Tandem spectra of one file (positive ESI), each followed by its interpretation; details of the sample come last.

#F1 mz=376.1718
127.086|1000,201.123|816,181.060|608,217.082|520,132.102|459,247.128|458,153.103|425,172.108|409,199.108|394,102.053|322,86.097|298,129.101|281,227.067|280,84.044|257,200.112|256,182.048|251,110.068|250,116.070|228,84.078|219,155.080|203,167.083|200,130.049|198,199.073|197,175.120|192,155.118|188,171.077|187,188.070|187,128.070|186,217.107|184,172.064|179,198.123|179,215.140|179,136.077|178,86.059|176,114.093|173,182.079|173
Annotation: C15H26N3O8+; most likely C15H25N3O8 as [M+H]+. No structure assigned. RT 55 s.
Peak formulas, by exact mass: 84.044 C4H6NO+; 86.059 C4H8NO+; 116.070 C5H10NO2+; 127.086 C6H11N2O+; 128.070 C6H10NO2+; 130.049 C5H8NO3+; 132.102 C6H14NO2+; 155.080 C7H11N2O2+; 155.118 C8H15N2O+; 171.077 C7H11N2O3+; 172.108 C7H14N3O2+; 181.060 C8H9N2O3+; 188.070 C11H10NO2+; 198.123 C9H16N3O2+; 199.073 C11H9N3O+•; 199.108 C9H15N2O3+; 201.123 C9H17N2O3+; 215.140 C13H17N3+•; 217.082 C8H13N2O5+; 217.107 C10H17O5+; 227.067 C9H11N2O5+; 247.128 C10H19N2O5+

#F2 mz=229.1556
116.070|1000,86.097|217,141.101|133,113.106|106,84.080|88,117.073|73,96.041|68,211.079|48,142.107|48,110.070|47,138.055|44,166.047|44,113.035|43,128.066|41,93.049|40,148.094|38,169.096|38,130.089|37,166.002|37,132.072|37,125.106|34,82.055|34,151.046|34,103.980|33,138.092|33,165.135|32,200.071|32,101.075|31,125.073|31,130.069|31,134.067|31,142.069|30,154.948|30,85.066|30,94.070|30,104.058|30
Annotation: C11H21N2O3+; most likely C11H20N2O3 as [M+H]+. No structure assigned. Class: Carboxylic acids and derivatives. RT 59 s.
Peak formulas, by exact mass: 84.080 C5H10N+; 86.097 C5H12N+; 113.035 C4H5N2O2+; 113.106 C6H13N2+; 116.070 C5H10NO2+; 141.101 C7H13N2O+ (C4H8O2 lost)

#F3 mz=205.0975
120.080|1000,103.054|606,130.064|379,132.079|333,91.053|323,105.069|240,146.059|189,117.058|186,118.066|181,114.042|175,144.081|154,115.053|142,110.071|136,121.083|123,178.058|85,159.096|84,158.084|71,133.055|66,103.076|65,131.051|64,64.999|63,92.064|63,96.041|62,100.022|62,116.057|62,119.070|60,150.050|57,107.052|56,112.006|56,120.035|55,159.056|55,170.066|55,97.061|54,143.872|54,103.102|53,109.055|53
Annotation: The ion is C11H13N2O2+. Class: Carboxylic acids and derivatives. RT 82 s.
Peak formulas, by exact mass: 91.053 C7H7+; 103.054 C8H7+; 105.069 C8H9+; 120.080 C8H10N+ (C3H3NO2 lost); 130.064 C9H8N+ (C2H5NO2 lost); 144.081 C10H10N+ (CH3NO2 lost); 146.059 C9H8NO+ (C2H5NO lost); 159.056 C9H7N2O+ (C2H6O lost)

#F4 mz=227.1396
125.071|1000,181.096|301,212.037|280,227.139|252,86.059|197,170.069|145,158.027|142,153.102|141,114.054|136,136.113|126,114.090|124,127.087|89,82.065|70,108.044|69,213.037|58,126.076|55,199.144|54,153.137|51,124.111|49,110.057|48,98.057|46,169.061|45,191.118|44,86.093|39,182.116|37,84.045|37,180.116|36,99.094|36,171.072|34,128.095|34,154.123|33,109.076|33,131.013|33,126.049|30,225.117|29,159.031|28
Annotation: C11H19N2O3+; most likely C11H18N2O3 as [M+H]+. No structure assigned. Class: Carboxylic acids and derivatives. RT 118 s.
Peak formulas, by exact mass: 82.065 C5H8N+; 86.059 C4H8NO+; 108.044 C6H6NO+; 114.054 C5H8NO2+; 114.090 C6H12NO+; 124.111 C8H14N+; 125.071 C6H9N2O+; 127.087 C6H11N2O+; 153.102 C8H13N2O+ (C3H6O2 lost); 170.069 C7H10N2O3+•; 181.096 C9H13N2O2+ (C2H6O lost); 191.118 C11H15N2O+ (2 H2O lost); 199.144 C10H19N2O2+ (CO lost); 227.139 C11H19N2O3+ precursor

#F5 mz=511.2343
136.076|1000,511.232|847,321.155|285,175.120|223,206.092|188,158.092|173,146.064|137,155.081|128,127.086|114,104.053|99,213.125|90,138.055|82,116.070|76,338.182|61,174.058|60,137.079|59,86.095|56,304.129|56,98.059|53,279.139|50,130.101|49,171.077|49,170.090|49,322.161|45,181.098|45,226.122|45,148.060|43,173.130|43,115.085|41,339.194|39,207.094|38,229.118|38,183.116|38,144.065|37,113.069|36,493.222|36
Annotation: C22H35N6O6S+; most likely C22H34N6O6S as [M+H]+. No structure assigned. Class: Polypeptides. RT 141 s.
Peak formulas, by exact mass: 86.095 C5H12N+; 98.059 C5H8NO+; 104.053 C4H10NS+; 115.085 C5H11N2O+; 116.070 C5H10NO2+; 127.086 C6H11N2O+; 136.076 C8H10NO+; 138.055 C7H8NO2+; 155.081 C7H11N2O2+; 158.092 C6H12N3O2+; 174.058 C7H12NO2S+; 206.092 C10H12N3O2+; 321.155 C15H21N4O4+; 338.182 C15H24N5O4+; 511.232 C22H35N6O6S+ precursor

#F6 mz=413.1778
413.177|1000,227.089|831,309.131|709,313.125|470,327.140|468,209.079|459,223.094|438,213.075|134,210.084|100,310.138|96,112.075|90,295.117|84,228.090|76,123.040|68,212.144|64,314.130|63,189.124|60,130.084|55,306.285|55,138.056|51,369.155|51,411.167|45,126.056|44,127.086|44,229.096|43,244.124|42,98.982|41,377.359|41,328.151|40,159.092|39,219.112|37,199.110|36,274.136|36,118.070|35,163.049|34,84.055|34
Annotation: C18H30NaO9+; most likely C18H30O9 as [M+Na]+. No structure assigned. RT 283 s.
Peak formulas, by exact mass: 189.124 C11H18NaO+; 209.079 C9H14NaO4+; 213.075 C10H13O5+; 223.094 C10H16NaO4+; 295.117 C15H19O6+; 313.125 C13H22NaO7+; 327.140 C14H24NaO7+ (C4H6O2 lost); 413.177 C18H30NaO9+ precursor

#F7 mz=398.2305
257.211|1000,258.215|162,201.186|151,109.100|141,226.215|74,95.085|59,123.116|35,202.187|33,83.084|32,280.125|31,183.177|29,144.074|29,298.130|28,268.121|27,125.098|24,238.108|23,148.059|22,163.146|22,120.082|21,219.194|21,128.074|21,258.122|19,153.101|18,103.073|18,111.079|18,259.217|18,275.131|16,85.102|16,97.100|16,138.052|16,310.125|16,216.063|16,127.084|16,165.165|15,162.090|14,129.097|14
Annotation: lysophosphatidylethanolamine; LPE 12:0; C17H36NO7P; [M+H]+. RT 310 s.
Peak formulas, by exact mass: 95.085 C7H11+; 109.100 C8H13+; 226.215 C14H28NO+; 257.211 C15H29O3+

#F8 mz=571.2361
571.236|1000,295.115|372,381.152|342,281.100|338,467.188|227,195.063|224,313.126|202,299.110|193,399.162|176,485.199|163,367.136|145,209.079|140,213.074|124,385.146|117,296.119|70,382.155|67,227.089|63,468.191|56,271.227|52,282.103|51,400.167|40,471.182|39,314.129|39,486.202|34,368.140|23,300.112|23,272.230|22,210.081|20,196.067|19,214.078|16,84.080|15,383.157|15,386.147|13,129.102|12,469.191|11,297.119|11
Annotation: C25H40NaO13+; most likely C25H40O13 as [M+Na]+. No structure assigned. Class: Carboxylic acids and derivatives. RT 315 s.
Peak formulas, by exact mass: 195.063 C8H12NaO4+; 213.074 C8H14NaO5+; 227.089 C9H16NaO5+; 271.227 C16H31O3+; 471.182 C20H32NaO11+; 571.236 C25H40NaO13+ precursor
Ranked candidates for C25H40O13 [M+Na]+: COC(=O)CC(C)OC(=O)CC(C)OC(=O)CC(C)OC(=O)CC(C)OC(=O)CC(C)OC(=O)CC(C)O (in silico): 0.08; CCC(O)C(=O)OC(CC)C(=O)OC(CC)C(=O)OC(CC)C(=O)OC(CC)C(=O)OC(CC)C(=O)OC: 0.05; none of these: 0.87

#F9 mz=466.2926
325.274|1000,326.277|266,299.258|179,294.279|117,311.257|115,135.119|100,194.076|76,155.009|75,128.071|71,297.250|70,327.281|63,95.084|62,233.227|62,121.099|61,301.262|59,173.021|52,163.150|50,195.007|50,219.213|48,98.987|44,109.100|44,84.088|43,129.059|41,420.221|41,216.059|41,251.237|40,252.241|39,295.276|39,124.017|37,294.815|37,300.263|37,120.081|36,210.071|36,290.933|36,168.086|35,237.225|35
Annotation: Fragments are those of a lysophosphatidylethanolamine. Mass fits LPE 17:1, C22H44NO7P, as [M+H]+. RT 380 s.
Peak formulas, by exact mass: 128.071 C6H10NO2+; 173.021 C3H10O6P+; 294.279 C19H36NO+; 299.258 C18H35O3+; 311.257 C19H35O3+; 325.274 C20H37O3+

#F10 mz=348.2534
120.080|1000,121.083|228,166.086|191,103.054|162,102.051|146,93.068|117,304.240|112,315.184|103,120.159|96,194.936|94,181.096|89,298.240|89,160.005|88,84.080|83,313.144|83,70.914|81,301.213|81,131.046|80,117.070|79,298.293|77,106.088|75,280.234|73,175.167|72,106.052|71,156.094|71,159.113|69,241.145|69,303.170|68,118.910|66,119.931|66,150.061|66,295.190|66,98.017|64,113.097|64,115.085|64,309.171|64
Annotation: The ion is C21H34NO3+. Class: Carboxylic acids and derivatives. RT 426 s.
Peak formulas, by exact mass: 84.080 C5H10N+; 103.054 C8H7+; 117.070 C9H9+; 120.080 C8H10N+; 166.086 C9H12NO2+; 304.240 C20H32O2+•

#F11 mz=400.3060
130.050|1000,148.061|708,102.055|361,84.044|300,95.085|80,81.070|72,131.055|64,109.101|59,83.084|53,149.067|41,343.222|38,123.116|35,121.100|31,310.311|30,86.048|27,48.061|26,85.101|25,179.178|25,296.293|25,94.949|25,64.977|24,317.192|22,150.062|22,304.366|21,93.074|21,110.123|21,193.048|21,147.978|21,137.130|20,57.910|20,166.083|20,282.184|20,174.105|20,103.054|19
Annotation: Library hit: CCCCCCCCCCCCCCCCC(=O)NC(CCC(=O)O)C(=O)O; C22H41NO5; [M+H]+. Chain isomers are possible. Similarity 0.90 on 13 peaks. RT 446 s.
Peak formulas, by exact mass: 81.070 C6H9+; 84.044 C4H6NO+; 85.101 C6H13+; 95.085 C7H11+; 102.055 C4H8NO2+; 103.054 C8H7+; 109.101 C8H13+; 123.116 C9H15+; 130.050 C5H8NO3+; 148.061 C5H10NO4+

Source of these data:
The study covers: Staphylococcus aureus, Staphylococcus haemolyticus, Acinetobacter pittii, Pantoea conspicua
Mass spectrometer: maXis
Study design: Bacterial isolates from the International Space Station were extracted with 50% methanol and profiled by C18 LC-MS/MS in positive mode. The study pairs metabolomic data with metagenomes of each isolate. Runs include isolate samples, solvent and resuspension buffer blanks.
Method: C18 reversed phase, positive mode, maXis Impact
Extract: 50% methanol
Material: bacterial isolate extract
Data set: Metabolome vs Metagenome Project
MassIVE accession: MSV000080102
